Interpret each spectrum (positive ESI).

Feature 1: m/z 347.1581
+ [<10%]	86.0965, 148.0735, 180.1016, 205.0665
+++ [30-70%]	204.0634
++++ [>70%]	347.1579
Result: Unknown. tR 169 s.

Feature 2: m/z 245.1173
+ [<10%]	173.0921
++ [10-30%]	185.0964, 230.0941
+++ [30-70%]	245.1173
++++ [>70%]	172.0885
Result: The ion is C15H17O3+. Confidence 0.99. tR 170 s.
Peak formulas, by exact mass: 245.1173 C15H17O3+ precursor; 230.0941 C14H14O3+•; 185.0964 C13H13O+ loss of C2H4O2; 172.0885 C12H12O+•

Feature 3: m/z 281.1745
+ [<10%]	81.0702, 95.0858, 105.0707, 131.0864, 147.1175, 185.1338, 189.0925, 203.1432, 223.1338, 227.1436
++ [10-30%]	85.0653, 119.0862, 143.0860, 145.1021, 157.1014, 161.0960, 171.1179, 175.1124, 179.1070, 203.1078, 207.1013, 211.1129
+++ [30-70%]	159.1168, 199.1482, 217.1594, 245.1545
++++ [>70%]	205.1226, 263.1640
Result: C16H25O4+; most likely C16H24O4 as [M+H]+. No structure assigned. Confidence 0.72. tR 170 s.
Candidates for C16H24O4 [M+H]+, with the chance of each: 11% CC1CCCC=CC2CC(O)CC2C(O)C=CC(=O)O1; 11% CC1CCC2C(C)C(=O)OC34CC23C1CCC(C)(O)O4; 78% none of these
Peak formulas, by exact mass: 263.1640 C16H23O3+ loss of H2O; 245.1545 C16H21O2+ loss of 2 H2O; 227.1436 C16H19O+ loss of 3 H2O; 223.1338 C13H19O3+ loss of C3H6O; 217.1594 C15H21O+ loss of CH2O2 + H2O; 211.1129 C15H15O+ loss of CH10O3; 207.1013 C12H15O3+ loss of C4H10O; 205.1226 C13H17O2+ loss of C3H8O2; 203.1432 C14H19O+ loss of C2H6O3; 203.1078 C13H15O2+ loss of C3H10O2; 199.1482 C15H19+ loss of CH6O4; 179.1070 C11H15O2+; 175.1124 C12H15O+; 171.1179 C13H15+; 161.0960 C11H13O+; 159.1168 C12H15+; 147.1175 C11H15+; 145.1021 C11H13+; 143.0860 C11H11+; 131.0864 C10H11+; 119.0862 C9H11+; 105.0707 C8H9+; 95.0858 C7H11+; 85.0653 C5H9O+; 81.0702 C6H9+

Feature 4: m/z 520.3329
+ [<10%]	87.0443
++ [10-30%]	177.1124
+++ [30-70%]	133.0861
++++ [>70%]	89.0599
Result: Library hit: undecaethylene glycol; C22H46O12; [M+NH4]+; OCCOCCOCCOCCOCCOCCOCCOCCOCCOCCOCCO. tR 171 s.
Peak formulas, by exact mass: 177.1124 C8H17O4+; 133.0861 C6H13O3+; 89.0599 C4H9O2+; 87.0443 C4H7O2+

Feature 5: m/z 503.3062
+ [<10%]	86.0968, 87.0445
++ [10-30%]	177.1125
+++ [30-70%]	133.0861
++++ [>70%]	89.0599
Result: Best structure, with high confidence: undecaethylene glycol, OCCOCCOCCOCCOCCOCCOCCOCCOCCOCCOCCO (C22H46O12, [M+H]+). Class: Organooxygen compounds. Confidence 0.93. tR 171 s.
Candidates for C22H46O12 [M+H]+, with the chance of each: 93% undecaethylene glycol, OCCOCCOCCOCCOCCOCCOCCOCCOCCOCCOCCO; 7% none of these
Peak formulas, by exact mass: 177.1125 C8H17O4+; 133.0861 C6H13O3+; 89.0599 C4H9O2+; 87.0445 C4H7O2+

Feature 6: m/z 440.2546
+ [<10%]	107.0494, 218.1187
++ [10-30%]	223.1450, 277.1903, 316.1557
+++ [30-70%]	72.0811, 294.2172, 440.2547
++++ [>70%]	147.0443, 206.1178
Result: Level 3: related to the [M+H]+ ion of Dicoumaroyl Spermidine, O=C(C=Cc1ccc(O)cc1)NCCCCNCCCNC(=O)C=Cc1ccc(O)cc1, with +H2 (+2.0157 Da). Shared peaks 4, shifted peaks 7. So [M+H]+ of C25H33N3O4. The scaffold is a hypothesis. tR 172 s.
Peak formulas, by exact mass: 440.2547 C25H34N3O4+ precursor; 294.2172 C16H28N3O2+; 277.1903 C16H25N2O2+; 223.1450 C12H19N2O2+; 206.1178 C12H16NO2+; 147.0443 C9H7O2+; 72.0811 C4H10N+

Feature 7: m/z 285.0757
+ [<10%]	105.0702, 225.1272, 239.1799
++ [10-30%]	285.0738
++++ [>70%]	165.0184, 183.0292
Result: C16H13O5+; most likely C16H12O5 as [M+H]+. No structure assigned. Confidence 0.71. tR 172 s.
Peak formulas, by exact mass: 285.0738 C16H13O5+ precursor; 183.0292 C8H7O5+; 165.0184 C8H5O4+; 105.0702 C8H9+

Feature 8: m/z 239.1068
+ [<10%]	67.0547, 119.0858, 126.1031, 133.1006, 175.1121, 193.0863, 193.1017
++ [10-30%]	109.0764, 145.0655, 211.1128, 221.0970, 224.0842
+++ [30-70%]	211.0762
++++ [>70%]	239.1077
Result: The ion is C16H15O2+. Confidence 1.00. tR 173 s.
Peak formulas, by exact mass: 239.1077 C16H15O2+ precursor; 224.0842 C15H12O2+•; 221.0970 C16H13O+ loss of H2O; 211.1128 C15H15O+ loss of CO; 211.0762 C14H11O2+ loss of C2H4; 193.1017 C15H13+ loss of CH2O2; 145.0655 C10H9O+ loss of C6H6O; 119.0858 C9H11+; 67.0547 C5H7+

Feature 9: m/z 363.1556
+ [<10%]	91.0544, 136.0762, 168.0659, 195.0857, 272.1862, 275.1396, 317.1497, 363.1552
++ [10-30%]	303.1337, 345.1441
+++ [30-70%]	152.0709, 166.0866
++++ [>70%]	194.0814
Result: C18H23N2O6+; most likely C18H22N2O6 as [M+H]+. No structure assigned. Confidence 0.95. tR 175 s.
Peak formulas, by exact mass: 363.1552 C18H23N2O6+ precursor; 345.1441 C18H21N2O5+ loss of H2O; 317.1497 C17H21N2O4+ loss of CH2O2; 303.1337 C16H19N2O4+ loss of C2H4O2; 275.1396 C15H19N2O3+ loss of C3H4O3; 194.0814 C10H12NO3+; 168.0659 C8H10NO3+; 166.0866 C9H12NO2+; 152.0709 C8H10NO2+; 136.0762 C8H10NO+; 91.0544 C7H7+

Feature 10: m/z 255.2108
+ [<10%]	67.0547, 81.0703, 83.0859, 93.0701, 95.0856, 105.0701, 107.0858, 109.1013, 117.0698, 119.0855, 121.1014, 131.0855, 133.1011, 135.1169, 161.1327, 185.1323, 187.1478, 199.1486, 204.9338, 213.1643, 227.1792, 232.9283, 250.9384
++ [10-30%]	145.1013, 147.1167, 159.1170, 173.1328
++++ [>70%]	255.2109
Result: The ion is C19H27+. Confidence 1.00. tR 175 s.
Peak formulas, by exact mass: 255.2109 C19H27+ precursor; 227.1792 C17H23+ loss of C2H4; 213.1643 C16H21+ loss of C3H6; 199.1486 C15H19+ loss of C4H8; 187.1478 C14H19+ loss of C5H8; 185.1323 C14H17+ loss of C5H10; 173.1328 C13H17+ loss of C6H10; 161.1327 C12H17+ loss of C7H10; 159.1170 C12H15+ loss of C7H12; 147.1167 C11H15+; 145.1013 C11H13+; 135.1169 C10H15+; 133.1011 C10H13+; 131.0855 C10H11+; 121.1014 C9H13+; 119.0855 C9H11+; 117.0698 C9H9+; 109.1013 C8H13+; 107.0858 C8H11+; 105.0701 C8H9+; 95.0856 C7H11+; 93.0701 C7H9+; 83.0859 C6H11+; 81.0703 C6H9+; 67.0547 C5H7+

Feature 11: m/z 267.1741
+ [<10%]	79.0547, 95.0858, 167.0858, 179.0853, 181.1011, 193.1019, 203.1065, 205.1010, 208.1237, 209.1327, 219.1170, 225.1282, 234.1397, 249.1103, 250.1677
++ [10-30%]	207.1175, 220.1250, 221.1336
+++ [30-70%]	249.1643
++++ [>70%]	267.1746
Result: The ion is C19H23O+. Confidence 0.99. tR 175 s.
Peak formulas, by exact mass: 267.1746 C19H23O+ precursor; 249.1643 C19H21+ loss of H2O; 234.1397 C18H18+•; 225.1282 C16H17O+ loss of C3H6; 221.1336 C17H17+ loss of C2H6O; 220.1250 C17H16+•; 219.1170 C17H15+ loss of C2H8O; 209.1327 C16H17+ loss of C3H6O; 207.1175 C16H15+ loss of C3H8O; 205.1010 C16H13+ loss of C3H10O; 193.1019 C15H13+ loss of C4H10O; 181.1011 C14H13+ loss of C5H10O; 179.0853 C14H11+ loss of C5H12O; 167.0858 C13H11+; 95.0858 C7H11+; 79.0547 C6H7+

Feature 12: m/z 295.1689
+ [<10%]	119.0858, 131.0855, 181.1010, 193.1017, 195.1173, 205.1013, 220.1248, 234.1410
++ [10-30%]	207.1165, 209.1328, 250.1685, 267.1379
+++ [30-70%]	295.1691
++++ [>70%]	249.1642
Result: The ion is C20H23O2+. Confidence 1.00. tR 176 s.
Peak formulas, by exact mass: 295.1691 C20H23O2+ precursor; 267.1379 C18H19O2+ loss of C2H4; 249.1642 C19H21+ loss of CH2O2; 209.1328 C16H17+ loss of C4H6O2; 207.1165 C16H15+ loss of C4H8O2; 205.1013 C16H13+ loss of C4H10O2; 195.1173 C15H15+; 193.1017 C15H13+; 181.1010 C14H13+; 131.0855 C10H11+; 119.0858 C9H11+

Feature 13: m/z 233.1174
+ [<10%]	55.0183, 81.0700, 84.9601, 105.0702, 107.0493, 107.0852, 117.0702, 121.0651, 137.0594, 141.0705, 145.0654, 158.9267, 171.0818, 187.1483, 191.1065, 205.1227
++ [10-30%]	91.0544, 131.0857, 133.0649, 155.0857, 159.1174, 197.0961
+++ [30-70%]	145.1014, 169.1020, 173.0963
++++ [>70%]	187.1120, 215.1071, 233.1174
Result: C14H17O3+; most likely C14H16O3 as [M+H]+. No structure assigned. Confidence 0.76. tR 176 s.
Peak formulas, by exact mass: 233.1174 C14H17O3+ precursor; 215.1071 C14H15O2+ loss of H2O; 205.1227 C13H17O2+ loss of CO; 197.0961 C14H13O+ loss of 2 H2O; 191.1065 C12H15O2+ loss of C2H2O; 187.1120 C13H15O+ loss of CH2O2; 173.0963 C12H13O+ loss of C2H4O2; 169.1020 C13H13+ loss of CH2O2 + H2O; 159.1174 C12H15+ loss of C2H2O3; 155.0857 C12H11+ loss of C2H6O3; 145.1014 C11H13+ loss of C3H4O3; 145.0654 C10H9O+ loss of C4H8O2; 141.0705 C11H9+ loss of C3H8O3; 137.0594 C8H9O2+ loss of C6H8O; 133.0649 C9H9O+; 131.0857 C10H11+; 121.0651 C8H9O+; 117.0702 C9H9+; 107.0852 C8H11+; 107.0493 C7H7O+; 105.0702 C8H9+; 91.0544 C7H7+; 81.0700 C6H9+; 55.0183 C3H3O+

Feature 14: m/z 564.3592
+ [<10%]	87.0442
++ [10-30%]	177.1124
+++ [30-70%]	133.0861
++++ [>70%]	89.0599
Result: C24H50O13, seen as [M+NH4]+. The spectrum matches dodecaethylene glycol, OCCOCCOCCOCCOCCOCCOCCOCCOCCOCCOCCOCCO (MSI level 2). tR 176 s.
Peak formulas, by exact mass: 177.1124 C8H17O4+; 133.0861 C6H13O3+; 89.0599 C4H9O2+; 87.0442 C4H7O2+

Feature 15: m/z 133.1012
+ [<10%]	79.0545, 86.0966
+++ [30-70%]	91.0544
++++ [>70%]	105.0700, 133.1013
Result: The ion is C10H13+. Confidence 1.00. tR 178 s.
Peak formulas, by exact mass: 133.1013 C10H13+ precursor; 105.0700 C8H9+ loss of C2H4; 91.0544 C7H7+ loss of C3H6; 79.0545 C6H7+ loss of C4H6

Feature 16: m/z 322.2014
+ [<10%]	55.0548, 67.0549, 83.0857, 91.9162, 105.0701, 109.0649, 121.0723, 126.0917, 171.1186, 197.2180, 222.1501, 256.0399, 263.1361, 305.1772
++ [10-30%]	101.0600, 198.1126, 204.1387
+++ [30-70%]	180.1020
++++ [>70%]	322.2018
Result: The ion is C18H28NO4+. Confidence 0.98. tR 178 s.
Peak formulas, by exact mass: 322.2018 C18H28NO4+ precursor; 222.1501 C13H20NO2+; 204.1387 C13H18NO+; 198.1126 C10H16NO3+; 180.1020 C10H14NO2+; 126.0917 C7H12NO+; 109.0649 C7H9O+; 105.0701 C8H9+; 101.0600 C5H9O2+; 83.0857 C6H11+; 67.0549 C5H7+; 55.0548 C4H7+

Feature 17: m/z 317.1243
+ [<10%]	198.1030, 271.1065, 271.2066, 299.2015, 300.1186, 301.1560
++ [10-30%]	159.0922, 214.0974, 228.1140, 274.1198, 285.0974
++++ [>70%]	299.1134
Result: C15H17N4O4+; most likely C15H16N4O4 as [M+H]+. No structure assigned. Confidence 0.84. tR 179 s.
Peak formulas, by exact mass: 299.1134 C15H15N4O3+ loss of H2O; 285.0974 C14H13N4O3+ loss of CH4O; 274.1198 C14H16N3O3+ loss of HNCO; 228.1140 C13H14N3O+ loss of C2H3NO3; 214.0974 C12H12N3O+; 198.1030 C12H12N3+; 159.0922 C10H11N2+

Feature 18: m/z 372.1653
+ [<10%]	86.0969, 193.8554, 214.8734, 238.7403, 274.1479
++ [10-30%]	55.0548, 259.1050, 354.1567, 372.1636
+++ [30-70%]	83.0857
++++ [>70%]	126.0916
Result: The ion is best explained as C17H26NO8+. tR 179 s.
Peak formulas, by exact mass: 372.1636 C17H26NO8+ precursor; 354.1567 C17H24NO7+ loss of H2O; 259.1050 C11H17NO6+•; 126.0916 C7H12NO+; 86.0969 C5H12N+; 83.0857 C6H11+; 55.0548 C4H7+

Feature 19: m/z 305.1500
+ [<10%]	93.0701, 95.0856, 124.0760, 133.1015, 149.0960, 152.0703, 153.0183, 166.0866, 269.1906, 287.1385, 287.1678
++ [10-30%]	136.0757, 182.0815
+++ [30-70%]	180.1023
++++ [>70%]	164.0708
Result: The ion is C16H21N2O4+. Confidence 1.00. tR 179 s.
Peak formulas, by exact mass: 287.1385 C16H19N2O3+ loss of H2O; 182.0815 C9H12NO3+; 180.1023 C10H14NO2+; 166.0866 C9H12NO2+; 164.0708 C9H10NO2+; 153.0183 C7H5O4+; 152.0703 C8H10NO2+; 149.0960 C10H13O+; 136.0757 C8H10NO+; 133.1015 C10H13+; 124.0760 C7H10NO+; 95.0856 C7H11+; 93.0701 C7H9+

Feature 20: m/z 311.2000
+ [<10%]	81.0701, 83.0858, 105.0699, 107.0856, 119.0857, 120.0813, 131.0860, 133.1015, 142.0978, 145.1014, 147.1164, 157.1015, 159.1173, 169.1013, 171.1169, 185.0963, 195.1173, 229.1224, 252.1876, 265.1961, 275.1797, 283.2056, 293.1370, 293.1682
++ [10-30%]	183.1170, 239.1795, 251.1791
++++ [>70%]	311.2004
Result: Formula only (level 4): ion C21H27O2+; adduct uncertain. tR 180 s.
Peak formulas, by exact mass: 311.2004 C21H27O2+ precursor; 283.2056 C20H27O+ loss of CO; 275.1797 C21H23+ loss of 2 H2O; 265.1961 C20H25+ loss of CH2O2; 252.1876 C19H24+•; 251.1791 C19H23+ loss of C2H4O2; 239.1795 C18H23+ loss of C3H4O2; 229.1224 C15H17O2+ loss of C6H10; 195.1173 C15H15+; 185.0963 C13H13O+; 183.1170 C14H15+; 171.1169 C13H15+; 169.1013 C13H13+; 159.1173 C12H15+; 157.1015 C12H13+; 147.1164 C11H15+; 145.1014 C11H13+; 133.1015 C10H13+; 131.0860 C10H11+; 119.0857 C9H11+; 107.0856 C8H11+; 105.0699 C8H9+; 83.0858 C6H11+; 81.0701 C6H9+

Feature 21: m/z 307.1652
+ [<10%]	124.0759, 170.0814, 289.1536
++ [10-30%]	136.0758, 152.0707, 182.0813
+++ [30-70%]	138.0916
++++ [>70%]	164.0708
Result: The ion is C16H23N2O4+. Confidence 0.99. tR 180 s.
Peak formulas, by exact mass: 182.0813 C9H12NO3+; 170.0814 C8H12NO3+; 164.0708 C9H10NO2+; 152.0707 C8H10NO2+; 138.0916 C8H12NO+; 136.0758 C8H10NO+; 124.0759 C7H10NO+

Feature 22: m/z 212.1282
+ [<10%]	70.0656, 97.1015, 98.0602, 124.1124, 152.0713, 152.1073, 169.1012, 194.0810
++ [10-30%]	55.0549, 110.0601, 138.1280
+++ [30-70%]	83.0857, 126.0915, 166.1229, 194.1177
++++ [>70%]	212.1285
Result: C11H18NO3+; most likely C11H17NO3 as [M+H]+. No structure assigned. Confidence 0.84. tR 181 s.
Peak formulas, by exact mass: 212.1285 C11H18NO3+ precursor; 194.1177 C11H16NO2+ loss of H2O; 166.1229 C10H16NO+ loss of CH2O2; 152.1073 C9H14NO+ loss of C2H4O2; 152.0713 C8H10NO2+ loss of C3H8O; 138.1280 C9H16N+ loss of C2H2O3; 126.0915 C7H12NO+ loss of C4H6O2; 124.1124 C8H14N+ loss of C3H4O3; 110.0601 C6H8NO+; 98.0602 C5H8NO+; 97.1015 C7H13+; 83.0857 C6H11+; 70.0656 C4H8N+; 55.0549 C4H7+

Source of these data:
Source: Rattus norvegicus
Acquired on: Q Exactive
Preparation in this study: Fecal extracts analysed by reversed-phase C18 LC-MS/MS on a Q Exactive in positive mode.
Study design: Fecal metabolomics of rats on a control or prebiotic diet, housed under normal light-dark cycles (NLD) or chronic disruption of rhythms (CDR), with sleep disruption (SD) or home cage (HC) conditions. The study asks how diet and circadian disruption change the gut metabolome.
This injection: setting: normal light-dark cycle; treatment: prebiotic diet; material: feces
Title: ONR Primary - Rat - fecal
Keywords: ONR, Stool, metabolomics, sleep, GNPS
Repository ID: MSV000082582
